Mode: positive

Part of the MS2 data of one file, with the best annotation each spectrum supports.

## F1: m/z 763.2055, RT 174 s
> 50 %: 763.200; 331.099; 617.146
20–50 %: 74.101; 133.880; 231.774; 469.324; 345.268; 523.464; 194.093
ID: No confident match or formula.

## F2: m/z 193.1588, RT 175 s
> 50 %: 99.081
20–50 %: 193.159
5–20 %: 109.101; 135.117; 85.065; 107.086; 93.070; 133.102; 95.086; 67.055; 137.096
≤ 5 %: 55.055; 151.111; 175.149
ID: Ion formula C13H21O+; adduct and structure open. Estimated probability 1.00.
Peaks:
  193.159 C13H21O+ (precursor)
  137.096 C9H13O+ loss of C4H8
  135.117 C10H15+ loss of C3H6O
  133.102 C10H13+ loss of C3H8O
  109.101 C8H13+ loss of C5H8O
  107.086 C8H11+ loss of C5H10O
  99.081 C6H11O+ loss of C7H10
  95.086 C7H11+ loss of C6H10O
  93.070 C7H9+
  85.065 C5H9O+
  67.055 C5H7+
  55.055 C4H7+

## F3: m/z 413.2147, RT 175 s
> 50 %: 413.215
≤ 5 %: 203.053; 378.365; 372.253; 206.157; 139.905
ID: Unknown.

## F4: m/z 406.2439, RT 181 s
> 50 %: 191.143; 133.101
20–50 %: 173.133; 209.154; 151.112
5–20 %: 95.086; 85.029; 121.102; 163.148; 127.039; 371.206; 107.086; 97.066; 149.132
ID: Ion C19H36NO8+, likely [M+NH4]+ of C19H32O8; structure open. Class: Prenol lipids. Estimated probability 0.97.
Peaks:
  209.154 C13H21O2+
  191.143 C13H19O+
  173.133 C13H17+
  163.148 C12H19+
  151.112 C10H15O+
  149.132 C11H17+
  133.101 C10H13+
  127.039 C6H7O3+
  121.102 C9H13+
  107.086 C8H11+
  97.066 C6H9O+
  95.086 C7H11+
  85.029 C4H5O2+
Ranked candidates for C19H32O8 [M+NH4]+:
  6% CC(=O)CCC1=C(C)C(OC2OC(CO)C(O)C(O)C2O)C(O)CC1(C)C
  6% Icariside B8, CC(=O)CCC1=C(C)C(O)C(OC2OC(CO)C(O)C(O)C2O)CC1(C)C
  3% CC(=O)CCC1C(C)=CC(OC2OC(CO)C(O)C(O)C2O)C(O)C1(C)C
  85% none of these

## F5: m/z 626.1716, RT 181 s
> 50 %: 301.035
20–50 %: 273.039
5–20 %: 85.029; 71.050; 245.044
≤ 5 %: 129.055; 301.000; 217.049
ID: Ion C27H32NO16+, likely [M+NH4]+ of C27H28O16; structure open. Estimated probability 0.97.
Peaks:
  301.035 C15H9O7+
  273.039 C14H9O6+
  129.055 C6H9O3+
  85.029 C4H5O2+
  71.050 C4H7O+

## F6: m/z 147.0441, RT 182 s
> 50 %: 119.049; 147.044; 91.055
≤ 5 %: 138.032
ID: Ion formula C9H7O2+; adduct and structure open. Estimated probability 1.00.
Peaks:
  147.044 C9H7O2+ (precursor)
  119.049 C8H7O+ loss of CO
  91.055 C7H7+ loss of C2O2

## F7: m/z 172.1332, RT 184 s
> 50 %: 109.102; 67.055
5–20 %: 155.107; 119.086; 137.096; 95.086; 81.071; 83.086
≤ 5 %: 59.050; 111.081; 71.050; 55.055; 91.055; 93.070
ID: Ion formula C9H18NO2+; adduct and structure open. Estimated probability 1.00.
Peaks:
  155.107 C9H15O2+ loss of NH3
  137.096 C9H13O+ loss of H2O + NH3
  119.086 C9H11+ loss of 2 H2O + NH3
  109.102 C8H13+ loss of CH5NO2
  95.086 C7H11+ loss of C2H7NO2
  83.086 C6H11+ loss of C3H7NO2
  81.071 C6H9+ loss of C3H9NO2
  67.055 C5H7+
  59.050 C3H7O+

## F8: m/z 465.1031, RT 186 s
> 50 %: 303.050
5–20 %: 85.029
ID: [M+H]+, C21H20O12, O=c1c(OC2OC(CO)C(O)C(O)C2O)c(-c2ccc(O)c(O)c2)oc2cc(O)cc(O)c12, Hyperoside [level 2] The spectrum does not separate it from Isoquercitroside (O=c1c(OC2OC(C(O)CO)C(O)C2O)c(-c2ccc(O)c(O)c2)oc2cc(O)cc(O)c12). (Flavonoids).
Peaks:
  303.050 C15H11O7+
  85.029 C4H5O2+

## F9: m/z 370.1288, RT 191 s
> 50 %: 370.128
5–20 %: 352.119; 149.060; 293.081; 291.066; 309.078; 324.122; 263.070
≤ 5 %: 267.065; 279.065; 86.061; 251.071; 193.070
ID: Ion C20H20NO6+, likely [M+H]+ of C20H19NO6; structure open. Estimated probability 0.88.
Peaks:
  370.128 C20H20NO6+ (precursor)
  352.119 C20H18NO5+ loss of H2O
  293.081 C18H13O4+ loss of C2H7NO2
  291.066 C18H11O4+ loss of C2H9NO2
  279.065 C17H11O4+ loss of C3H9NO2
  267.065 C16H11O4+
  263.070 C17H11O3+
  251.071 C16H11O3+
  193.070 C7H13O6+
  149.060 C9H9O2+
  86.061 C4H8NO+
Ranked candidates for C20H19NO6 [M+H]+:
  11% Humosine A, CN1CCc2cc3c(cc2C1C1OC(O)c2c1ccc1c2OCO1)OCO3
  11% Corpaine, COc1cc2c(cc1O)C1(C(=O)c3ccc4c(c3C1O)OCO4)N(C)CC2
  8% CN1CCc2cc3c(cc2C12C(O)c1ccc4c(c1C2O)OCO4)OCO3
  6% CN1CCc2cc3c(cc2C(=O)Cc2ccc4c(c2C1O)OCO4)OCO3
  64% none of these

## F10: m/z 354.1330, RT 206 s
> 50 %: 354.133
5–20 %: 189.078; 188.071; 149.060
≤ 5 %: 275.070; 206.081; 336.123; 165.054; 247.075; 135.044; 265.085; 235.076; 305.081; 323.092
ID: [M+H]+, C20H19NO5, CN1CCc2cc3c(cc2C(=O)Cc2ccc4c(c2C1)OCO4)OCO3, Protopine [level 2]. Belongs to Alkaloids and derivatives / Protopine alkaloids.
Peaks:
  354.133 C20H20NO5+ (precursor)
  336.123 C20H18NO4+ loss of H2O
  323.092 C19H15O5+ loss of CH5N
  305.081 C19H13O4+ loss of CH7NO
  275.070 C18H11O3+ loss of C2H9NO2
  247.075 C17H11O2+
  206.081 C11H12NO3+
  189.078 C11H11NO2+•
  188.071 C11H10NO2+
  165.054 C9H9O3+
  149.060 C9H9O2+
  135.044 C8H7O2+

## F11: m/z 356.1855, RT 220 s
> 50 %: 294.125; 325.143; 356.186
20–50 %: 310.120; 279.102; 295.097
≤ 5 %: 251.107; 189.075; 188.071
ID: Putatively Glaucine (C21H25NO4, [M+H]+): COc1cc2c(cc1OC)-c1c(OC)c(OC)cc3c1C(C2)N(C)CC3. Belongs to Alkaloids and derivatives > Aporphines.
Peaks:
  356.186 C21H26NO4+ (precursor)
  325.143 C20H21O4+ loss of CH5N
  310.120 C19H18O4+•
  294.125 C19H18O3+•
  279.102 C18H15O3+ loss of C3H11NO
  251.107 C17H15O2+

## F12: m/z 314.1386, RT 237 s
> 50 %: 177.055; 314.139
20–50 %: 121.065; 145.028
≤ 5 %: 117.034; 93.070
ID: [M+H]+, C18H19NO4, COc1cc(C=CC(=O)NCCc2ccc(O)cc2)ccc1O, feruloyltyramine [level 2]. Compound class: Benzenoids > Phenols.
Peaks:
  314.139 C18H20NO4+ (precursor)
  177.055 C10H9O3+ feruloyl acylium
  145.028 C9H5O2+
  121.065 C8H9O+ (*CCc1ccc(O)cc1)
  117.034 C8H5O+
  93.070 C7H9+

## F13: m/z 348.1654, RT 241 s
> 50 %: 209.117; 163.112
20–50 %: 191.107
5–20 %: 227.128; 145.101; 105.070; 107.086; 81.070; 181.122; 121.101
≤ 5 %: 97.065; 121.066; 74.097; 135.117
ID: Ion C15H26NO8+, likely [M+NH4]+ of C15H22O8; structure open. Estimated probability 0.93.
Peaks:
  227.128 C12H19O4+
  209.117 C12H17O3+
  191.107 C12H15O2+
  163.112 C11H15O+
  145.101 C11H13+
  121.101 C9H13+
  121.066 C8H9O+
  107.086 C8H11+
  105.070 C8H9+
  97.065 C6H9O+
  81.070 C6H9+

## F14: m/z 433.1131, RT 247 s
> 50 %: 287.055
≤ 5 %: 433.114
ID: Ion formula C21H21O10+; adduct and structure open. Class: Flavonoids. Estimated probability 0.93.
Peaks:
  433.114 C21H21O10+ (precursor)
  287.055 C15H11O6+

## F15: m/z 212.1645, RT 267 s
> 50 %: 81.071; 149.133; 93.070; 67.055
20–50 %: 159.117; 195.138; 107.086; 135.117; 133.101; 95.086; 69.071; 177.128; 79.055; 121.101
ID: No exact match. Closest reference: Dodecanedioic acid, O=C(O)CCCCCCCCCCC(=O)O ([M+H-H2O]+ 213.1485), shifted by -0.9840 (+HN -O). 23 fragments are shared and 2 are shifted. Ion formula C12H22NO2+. Treat the relationship as a lead only.
Peaks:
  159.117 C12H15+ loss of 2 H2O + NH3
  149.133 C11H17+ loss of CH5NO2
  135.117 C10H15+ loss of C2H7NO2
  133.101 C10H13+ loss of C2H9NO2
  121.101 C9H13+ loss of C3H9NO2
  107.086 C8H11+
  95.086 C7H11+
  93.070 C7H9+
  81.071 C6H9+
  79.055 C6H7+
  69.071 C5H9+
  67.055 C5H7+

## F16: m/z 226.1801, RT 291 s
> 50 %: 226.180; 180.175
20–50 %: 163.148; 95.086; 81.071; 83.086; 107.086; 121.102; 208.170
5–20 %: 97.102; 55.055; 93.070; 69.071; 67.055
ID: Ion formula C13H24NO2+; adduct and structure open. Estimated probability 1.00.
Peaks:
  226.180 C13H24NO2+ (precursor)
  208.170 C13H22NO+ loss of H2O
  180.175 C12H22N+ loss of CH2O2
  163.148 C12H19+ loss of CH5NO2
  121.102 C9H13+
  107.086 C8H11+
  97.102 C7H13+
  95.086 C7H11+
  93.070 C7H9+
  83.086 C6H11+
  81.071 C6H9+
  69.071 C5H9+
  67.055 C5H7+
  55.055 C4H7+

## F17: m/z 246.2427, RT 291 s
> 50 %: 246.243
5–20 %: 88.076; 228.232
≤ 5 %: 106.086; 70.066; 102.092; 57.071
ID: Ion formula C14H32NO2+; adduct and structure open. Estimated probability 1.00.
Peaks:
  246.243 C14H32NO2+ (precursor)
  228.232 C14H30NO+ loss of H2O
  57.071 C4H9+

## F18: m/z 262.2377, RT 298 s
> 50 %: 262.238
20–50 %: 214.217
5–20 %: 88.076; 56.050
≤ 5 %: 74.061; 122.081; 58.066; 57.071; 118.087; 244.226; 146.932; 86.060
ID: Ion formula C14H32NO3+; adduct and structure open. Estimated probability 0.98.
Peaks:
  262.238 C14H32NO3+ (precursor)
  214.217 C13H28NO+ loss of CH4O2
  122.081 C4H12NO3+
  118.087 C5H12NO2+
  88.076 C4H10NO+
  74.061 C3H8NO+
  58.066 C3H8N+
  57.071 C4H9+
  56.050 C3H6N+

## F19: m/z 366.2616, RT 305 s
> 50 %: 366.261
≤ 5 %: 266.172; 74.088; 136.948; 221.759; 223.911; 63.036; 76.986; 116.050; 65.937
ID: No annotation.

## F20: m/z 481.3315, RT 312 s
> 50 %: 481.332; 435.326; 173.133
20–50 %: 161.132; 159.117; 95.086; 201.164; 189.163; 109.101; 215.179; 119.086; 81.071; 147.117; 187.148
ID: Ion formula C31H45O4+; adduct and structure open. Estimated probability 0.97.
Peaks:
  481.332 C31H45O4+ (precursor)
  435.326 C30H43O2+ loss of CH2O2
  215.179 C16H23+
  201.164 C15H21+
  189.163 C14H21+
  187.148 C14H19+
  173.133 C13H17+
  161.132 C12H17+
  159.117 C12H15+
  147.117 C11H15+
  119.086 C9H11+
  109.101 C8H13+
  95.086 C7H11+
  81.071 C6H9+
